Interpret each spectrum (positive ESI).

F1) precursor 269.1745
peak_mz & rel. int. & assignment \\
81.0700 & 8 & C6H9+ \\
93.0698 & 7 & C7H9+ \\
95.0855 & 11 & C7H11+ \\
105.0699 & 5 & C8H9+ \\
107.0855 & 7 & C8H11+ \\
109.1012 & 7 & C8H13+ \\
119.0856 & 4 & C9H11+ \\
133.1013 & 9 & C10H13+ \\
135.0806 & 15 & C9H11O+ \\
145.1014 & 4 & C11H13+ \\
147.1170 & 5 & C11H15+ \\
149.1324 & 5 & C11H17+ \\
173.1326 & 6 & C13H17+ loss of C2H8O4 \\
175.1119 & 4 & C12H15O+ loss of C3H10O3 \\
179.1068 & 21 & C11H15O2+ loss of C4H10O2 \\
191.1431 & 4 & C13H19O+ loss of C2H6O3 \\
193.1227 & 5 & C12H17O2+ loss of C3H8O2 \\
197.1175 & 23 & C11H17O3+ loss of C4H8O \\
205.1589 & 5 & C14H21O+ loss of CH2O2 + H2O \\
233.1534 & 11 & C15H21O2+ loss of 2 H2O \\
251.1640 & 8 & C15H23O3+ loss of H2O \\
269.1744 & 100 & C15H25O4+ (precursor) \\
Result: Composition C15H25O4+; not identified further. Estimated probability 1.00. RT 2.6 min.

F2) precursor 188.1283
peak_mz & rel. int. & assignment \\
55.0547 & 12 & C4H7+ \\
67.0545 & 6 & C5H7+ \\
69.0702 & 12 & C5H9+ \\
71.0494 & 24 & C4H7O+ \\
79.0543 & 7 & C6H7+ \\
81.0700 & 9 & C6H9+ \\
83.0856 & 18 & C6H11+ \\
85.0648 & 7 & C5H9O+ \\
93.0699 & 22 & C7H9+ loss of C2H9NO3 \\
107.0855 & 15 & C8H11+ loss of CH7NO3 \\
109.0650 & 5 & C7H9O+ loss of C2H9NO2 \\
111.0805 & 100 & C7H11O+ loss of C2H7NO2 \\
112.0838 & 11 &  \\
121.9664 & 5 &  \\
123.0805 & 9 & C8H11O+ loss of CH7NO2 \\
125.0962 & 85 & C8H13O+ loss of CH5NO2 \\
126.0996 & 5 &  \\
135.0804 & 5 & C9H11O+ loss of 2 H2O + NH3 \\
153.0911 & 57 & C9H13O2+ loss of H2O + NH3 \\
170.1174 & 12 & C9H16NO2+ loss of H2O \\
171.1013 & 22 & C9H15O3+ loss of NH3 \\
171.1378 & 6 &  \\
Result: C9H18NO3+; most likely C9H14O3 as [M+NH4]+. No structure assigned. Likely class: Lactones. Estimated probability 0.92. RT 2.4 min.
Chance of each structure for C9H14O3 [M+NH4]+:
5-acetyl-4,4,5-trimethyloxolan-2-one, CC(=O)C1(C)OC(=O)CC1(C)C 0.06
7-acetyl-7-methyloxepan-2-one, CC(=O)C1(C)CCCCC(=O)O1 0.04
not listed 0.90

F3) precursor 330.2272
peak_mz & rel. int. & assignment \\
62.0604 & 6 & C2H8NO+ \\
81.0700 & 4 & C6H9+ \\
84.0808 & 3 &  \\
102.0913 & 100 & C5H12NO+ \\
103.0946 & 5 &  \\
123.1169 & 18 & C9H15+ \\
124.1203 & 2 &  \\
128.1071 & 4 &  \\
129.0547 & 4 &  \\
330.2272 & 42 & C17H32NO5+ (precursor) \\
Result: C17H32NO5+; most likely C17H31NO5 as [M+H]+. No structure assigned. Estimated probability 0.90. RT 2.5 min.
Chance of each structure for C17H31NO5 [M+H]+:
CCOC(=O)CCC(=O)OC1CC(C)(C)N(CCO)C(C)(C)C1 (in silico) 0.20
CCOC(=O)CCC(=O)OC(C)N1C(C)(C)CC(O)CC1(C)C 0.03
not listed 0.77

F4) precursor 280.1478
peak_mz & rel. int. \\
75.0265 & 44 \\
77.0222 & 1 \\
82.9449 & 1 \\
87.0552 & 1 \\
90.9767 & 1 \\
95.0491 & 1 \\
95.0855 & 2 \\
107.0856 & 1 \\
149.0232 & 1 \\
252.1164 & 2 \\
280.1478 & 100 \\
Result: No annotation. RT 2.9 min.

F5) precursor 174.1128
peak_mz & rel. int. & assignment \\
57.0703 & 58 & C4H9+ \\
59.0496 & 17 & C3H7O+ \\
72.0811 & 23 & C4H10N+ \\
85.0649 & 34 & C5H9O+ loss of C3H7NO2 \\
86.0964 & 9 & C5H12N+ loss of C3H4O3 \\
90.0549 & 100 & C3H8NO2+ loss of C5H8O \\
95.0855 & 11 & C7H11+ loss of CH5NO3 \\
97.0078 & 7 &  \\
97.0648 & 28 & C6H9O+ loss of C2H7NO2 \\
100.1121 & 17 & C6H14N+ loss of C2H2O3 \\
106.9920 & 33 &  \\
123.1168 & 9 &  \\
125.0026 & 65 &  \\
128.1073 & 10 & C7H14NO+ loss of CH2O2 \\
128.1432 & 17 &  \\
139.0755 & 7 & C8H11O2+ loss of H2O + NH3 \\
144.0809 & 8 &  \\
148.0186 & 7 &  \\
151.9377 & 8 &  \\
156.1018 & 48 & C8H14NO2+ loss of H2O \\
158.0028 & 20 &  \\
174.1128 & 14 & C8H16NO3+ (precursor) \\
Result: C8H16NO3+; most likely C8H15NO3 as [M+H]+. No structure assigned. Likely class: Carboxylic acids and derivatives. Estimated probability 0.93. RT 2.2 min.
Chance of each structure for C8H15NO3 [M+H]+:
isovalerylalanine, CC(C)CC(=O)NC(C)C(=O)O 0.12
2-(pentanoylamino)propanoic acid, CCCCC(=O)NC(C)C(=O)O (in silico) 0.03
not listed 0.85

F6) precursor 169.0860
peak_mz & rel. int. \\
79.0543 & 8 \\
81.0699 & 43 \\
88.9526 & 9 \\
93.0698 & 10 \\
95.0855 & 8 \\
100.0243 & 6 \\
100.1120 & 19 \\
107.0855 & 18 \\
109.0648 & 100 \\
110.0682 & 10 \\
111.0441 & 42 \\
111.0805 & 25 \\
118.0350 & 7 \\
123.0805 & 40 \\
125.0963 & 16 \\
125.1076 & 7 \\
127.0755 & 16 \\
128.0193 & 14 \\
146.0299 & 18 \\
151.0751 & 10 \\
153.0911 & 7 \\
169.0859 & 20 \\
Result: Unassigned. RT 2.3 min.

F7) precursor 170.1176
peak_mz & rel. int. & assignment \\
69.0701 & 13 & C5H9+ \\
72.0446 & 15 & C3H6NO+ loss of C6H10O \\
81.0700 & 14 & C6H9+ loss of C3H7NO2 \\
83.0856 & 16 & C6H11+ loss of C3H5NO2 \\
88.9526 & 16 &  \\
89.0709 & 20 &  \\
93.0698 & 22 & C7H9+ loss of C2H7NO2 \\
95.0855 & 19 & C7H11+ loss of C2H5NO2 \\
97.0647 & 12 & C6H9O+ loss of C3H7NO \\
100.1120 & 100 & C6H14N+ loss of C3H2O2 \\
107.0854 & 21 & C8H11+ loss of CH5NO2 \\
109.0649 & 23 & C7H9O+ loss of C2H7NO \\
110.0600 & 21 & C6H8NO+ loss of C3H8O \\
110.0964 & 21 & C7H12N+ loss of C2H4O2 \\
111.0804 & 38 & C7H11O+ loss of C2H5NO \\
125.0962 & 30 & C8H13O+ loss of CH3NO \\
130.9666 & 34 &  \\
138.0916 & 52 & C8H12NO+ loss of CH4O \\
140.1071 & 15 & C8H14NO+ loss of CH2O \\
142.1466 & 27 &  \\
148.9771 & 40 &  \\
170.1175 & 30 & C9H16NO2+ (precursor) \\
Result: Composition C9H16NO2+; not identified further. Estimated probability 1.00. RT 2.3 min.

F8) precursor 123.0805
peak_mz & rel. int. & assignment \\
55.9349 & 2 &  \\
56.9652 & 15 &  \\
61.0076 & 3 &  \\
67.0545 & 3 &  \\
70.0128 & 21 &  \\
79.0180 & 91 & C5H3O+ loss of C3H8 \\
79.0543 & 2 &  \\
81.0144 & 3 &  \\
88.0231 & 40 &  \\
95.0490 & 5 & C6H7O+ loss of C2H4 \\
95.0854 & 4 & C7H11+ loss of CO \\
96.0443 & 3 &  \\
97.0075 & 2 &  \\
100.0243 & 6 &  \\
123.0805 & 100 & C8H11O+ (precursor) \\
Result: C8H11O+; most likely C8H10O as [M+H]+. No structure assigned. Estimated probability 0.98. RT 1.9 min.

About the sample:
Source: Homo sapiens
Acquired on: Q Exactive
Method: positive mode, Q Exactive
Clinical group: schizophrenia
Material: stool
Study: Schizophrenia and aging study
